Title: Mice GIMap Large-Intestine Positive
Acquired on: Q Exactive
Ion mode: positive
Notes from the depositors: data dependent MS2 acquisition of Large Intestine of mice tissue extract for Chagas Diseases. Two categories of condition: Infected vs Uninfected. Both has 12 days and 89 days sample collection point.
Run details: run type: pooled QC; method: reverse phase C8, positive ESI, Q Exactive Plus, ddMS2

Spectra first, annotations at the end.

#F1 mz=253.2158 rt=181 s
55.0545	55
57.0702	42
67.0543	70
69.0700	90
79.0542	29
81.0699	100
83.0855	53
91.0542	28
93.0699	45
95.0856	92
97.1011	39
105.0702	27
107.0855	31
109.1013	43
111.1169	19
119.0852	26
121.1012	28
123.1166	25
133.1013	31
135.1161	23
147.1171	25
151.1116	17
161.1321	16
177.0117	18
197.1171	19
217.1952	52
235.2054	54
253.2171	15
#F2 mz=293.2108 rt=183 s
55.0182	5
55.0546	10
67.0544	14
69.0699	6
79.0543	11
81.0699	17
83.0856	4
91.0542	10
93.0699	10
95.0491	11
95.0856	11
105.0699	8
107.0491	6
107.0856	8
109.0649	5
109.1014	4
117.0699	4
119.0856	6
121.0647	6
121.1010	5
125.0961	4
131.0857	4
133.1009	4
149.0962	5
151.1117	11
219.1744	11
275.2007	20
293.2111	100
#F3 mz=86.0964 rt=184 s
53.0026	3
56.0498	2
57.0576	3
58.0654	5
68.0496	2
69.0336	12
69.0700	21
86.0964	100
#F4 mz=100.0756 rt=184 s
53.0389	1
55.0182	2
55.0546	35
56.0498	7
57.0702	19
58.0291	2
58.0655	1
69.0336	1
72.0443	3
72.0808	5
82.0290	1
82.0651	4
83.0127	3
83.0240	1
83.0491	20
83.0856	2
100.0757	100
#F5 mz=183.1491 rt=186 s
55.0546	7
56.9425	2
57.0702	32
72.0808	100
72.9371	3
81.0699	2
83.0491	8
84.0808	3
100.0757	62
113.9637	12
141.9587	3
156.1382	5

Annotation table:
F1 (253.2158): Level 4: C16H28O2 | [M+H]+.
Peak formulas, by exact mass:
  253.2171 = precursor
  235.2054 = C16H27O+ (loss of H2O)
  217.1952 = C16H25+ (loss of 2 H2O)
  151.1116 = C10H15O+ (loss of C6H14O)
  135.1161 = C10H15+ (loss of C6H14O2)
  133.1013 = C10H13+ (loss of C6H16O2)
  123.1166 = C9H15+ (loss of C7H14O2)
  121.1012 = C9H13+ (loss of C7H16O2)
  119.0852 = C9H11+ (loss of C7H18O2)
  111.1169 = C8H15+ (loss of C8H14O2)
  109.1013 = C8H13+ (loss of C8H16O2)
  107.0855 = C8H11+ (loss of C8H18O2)
  105.0702 = C8H9+ (loss of C8H20O2)
  97.1011 = C7H13+ (loss of C9H16O2)
  95.0856 = C7H11+ (loss of C9H18O2)
  93.0699 = C7H9+ (loss of C9H20O2)
  91.0542 = C7H7+ (loss of C9H22O2)
  83.0855 = C6H11+ (loss of C10H18O2)
  81.0699 = C6H9+ (loss of C10H20O2)
  79.0542 = C6H7+ (loss of C10H22O2)
  69.0700 = C5H9+ (loss of C11H20O2)
  67.0543 = C5H7+ (loss of C11H22O2)
  57.0702 = C4H9+ (loss of C12H20O2)
  55.0545 = C4H7+ (loss of C12H22O2)
F2 (293.2108): Composition C18H29O3+; not identified further. Class: Fatty Acyls.
Peak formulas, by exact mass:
  293.2111 = precursor
  275.2007 = C18H27O2+ (loss of H2O)
  219.1744 = C15H23O+ (loss of C3H6O2)
  151.1117 = C10H15O+ (loss of C8H14O2)
  149.0962 = C10H13O+ (loss of C8H16O2)
  133.1009 = C10H13+ (loss of C8H16O3)
  131.0857 = C10H11+ (loss of C8H18O3)
  125.0961 = C8H13O+ (loss of C10H16O2)
  121.1010 = C9H13+ (loss of C9H16O3)
  121.0647 = C8H9O+ (loss of C10H20O2)
  119.0856 = C9H11+ (loss of C9H18O3)
  117.0699 = C9H9+ (loss of C9H20O3)
  109.1014 = C8H13+ (loss of C10H16O3)
  109.0649 = C7H9O+ (loss of C11H20O2)
  107.0856 = C8H11+ (loss of C10H18O3)
  107.0491 = C7H7O+ (loss of C11H22O2)
  105.0699 = C8H9+ (loss of C10H20O3)
  95.0856 = C7H11+ (loss of C11H18O3)
  95.0491 = C6H7O+ (loss of C12H22O2)
  93.0699 = C7H9+
  91.0542 = C7H7+
  83.0856 = C6H11+
  81.0699 = C6H9+
  79.0543 = C6H7+
  69.0699 = C5H9+
  67.0544 = C5H7+
  55.0546 = C4H7+
  55.0182 = C3H3O+
F3 (86.0964): Composition C5H12N+; not identified further. Possibly formed in the source.
Peak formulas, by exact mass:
  86.0964 = precursor
  69.0700 = C5H9+ (loss of NH3)
  58.0654 = C3H8N+ (loss of C2H4)
  56.0498 = C3H6N+ (loss of C2H6)
F4 (100.0756): Composition C5H10NO+; not identified further.
Peak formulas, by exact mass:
  100.0757 = precursor
  83.0491 = C5H7O+ (loss of NH3)
  82.0651 = C5H8N+ (loss of H2O)
  72.0808 = C4H10N+ (loss of CO)
  72.0443 = C3H6NO+ (loss of C2H4)
  58.0291 = C2H4NO+ (loss of C3H6)
  57.0702 = C4H9+ (loss of HNCO)
  56.0498 = C3H6N+ (loss of C2H4O)
  55.0546 = C4H7+ (loss of CH3NO)
  55.0182 = C3H3O+ (loss of C2H7N)
F5 (183.1491): Composition C10H19N2O+; not identified further.
Peak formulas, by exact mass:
  156.1382 = C9H18NO+ (loss of HCN)
  100.0757 = C5H10NO+ (loss of C5H9N)
  83.0491 = C5H7O+ (loss of C5H12N2)
  72.0808 = C4H10N+ (loss of C6H9NO)
  57.0702 = C4H9+ (loss of C6H10N2O)
  55.0546 = C4H7+ (loss of C6H12N2O)
